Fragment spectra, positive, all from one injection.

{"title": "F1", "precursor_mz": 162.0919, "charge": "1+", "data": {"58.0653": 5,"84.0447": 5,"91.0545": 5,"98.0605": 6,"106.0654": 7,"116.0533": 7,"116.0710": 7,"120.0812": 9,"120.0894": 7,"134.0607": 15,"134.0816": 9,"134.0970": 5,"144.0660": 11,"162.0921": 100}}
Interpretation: The ion is C10H12NO+. Confidence 0.99. Energy setting: 40.
Peak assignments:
58.0653 = C3H8N+
84.0447 = C4H6NO+ (loss of C6H6)
91.0545 = C7H7+ (loss of C3H5NO)
98.0605 = C5H8NO+ (loss of C5H4)
106.0654 = C7H8N+ (loss of C3H4O)
120.0812 = C8H10N+ (loss of C2H2O)
134.0607 = C8H8NO+ (loss of C2H4)
134.0970 = C9H12N+ (loss of CO)
162.0921 = precursor

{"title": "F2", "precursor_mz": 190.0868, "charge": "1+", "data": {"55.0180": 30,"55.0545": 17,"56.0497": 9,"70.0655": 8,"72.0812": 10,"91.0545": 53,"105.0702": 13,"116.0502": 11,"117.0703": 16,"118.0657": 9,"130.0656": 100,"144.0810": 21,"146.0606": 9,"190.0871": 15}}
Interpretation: The ion is C11H12NO2+. Likely class: Indoles and derivatives. Confidence 1.00. Energy setting: 60.
Peak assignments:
55.0180 = C3H3O+
55.0545 = C4H7+
56.0497 = C3H6N+
70.0655 = C4H8N+
91.0545 = C7H7+ (loss of C4H5NO2)
105.0702 = C8H9+ (loss of C3H3NO2)
116.0502 = C8H6N+ (loss of C3H6O2)
117.0703 = C9H9+ (loss of C2H3NO2)
118.0657 = C8H8N+ (loss of C3H4O2)
130.0656 = C9H8N+ (loss of C2H4O2)
144.0810 = C10H10N+ (loss of CH2O2)
146.0606 = C9H8NO+ (loss of C2H4O)
190.0871 = precursor

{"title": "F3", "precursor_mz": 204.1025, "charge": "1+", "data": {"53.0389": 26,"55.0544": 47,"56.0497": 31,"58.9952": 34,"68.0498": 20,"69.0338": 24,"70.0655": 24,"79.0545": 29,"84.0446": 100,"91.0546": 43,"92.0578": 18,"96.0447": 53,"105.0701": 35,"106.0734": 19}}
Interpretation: The ion is C12H14NO2+. Confidence 0.97. Energy setting: 80.
Peak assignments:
53.0389 = C4H5+
55.0544 = C4H7+
56.0497 = C3H6N+
68.0498 = C4H6N+
69.0338 = C4H5O+
70.0655 = C4H8N+
79.0545 = C6H7+
84.0446 = C4H6NO+
91.0546 = C7H7+
96.0447 = C5H6NO+
105.0701 = C8H9+ (loss of C4H5NO2)

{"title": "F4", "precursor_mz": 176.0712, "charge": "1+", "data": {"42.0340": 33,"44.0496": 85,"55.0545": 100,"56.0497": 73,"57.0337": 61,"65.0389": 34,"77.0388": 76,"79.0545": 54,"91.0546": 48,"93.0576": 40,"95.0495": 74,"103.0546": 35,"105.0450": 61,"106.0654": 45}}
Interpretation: The ion is C10H10NO2+. Confidence 1.00. Energy setting: 90.
Peak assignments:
42.0340 = C2H4N+
44.0496 = C2H6N+
55.0545 = C4H7+
56.0497 = C3H6N+
57.0337 = C3H5O+
65.0389 = C5H5+
77.0388 = C6H5+ (loss of C4H5NO2)
79.0545 = C6H7+ (loss of C4H3NO2)
91.0546 = C7H7+ (loss of C3H3NO2)
93.0576 = C6H7N+•
95.0495 = C6H7O+ (loss of C4H3NO)
103.0546 = C8H7+ (loss of C2H3NO2)
106.0654 = C7H8N+ (loss of C3H2O2)

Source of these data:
MS platform: Thermo Orbitrap Exploris 480
Preparation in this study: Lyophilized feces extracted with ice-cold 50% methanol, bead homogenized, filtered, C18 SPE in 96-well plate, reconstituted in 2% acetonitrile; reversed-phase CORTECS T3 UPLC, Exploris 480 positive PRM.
Sample: clinical group: ME/CFS patient; material: feces; extract: 50% methanol, C18 solid phase extraction; condition: MECFS; sample source: Fecal sample
Data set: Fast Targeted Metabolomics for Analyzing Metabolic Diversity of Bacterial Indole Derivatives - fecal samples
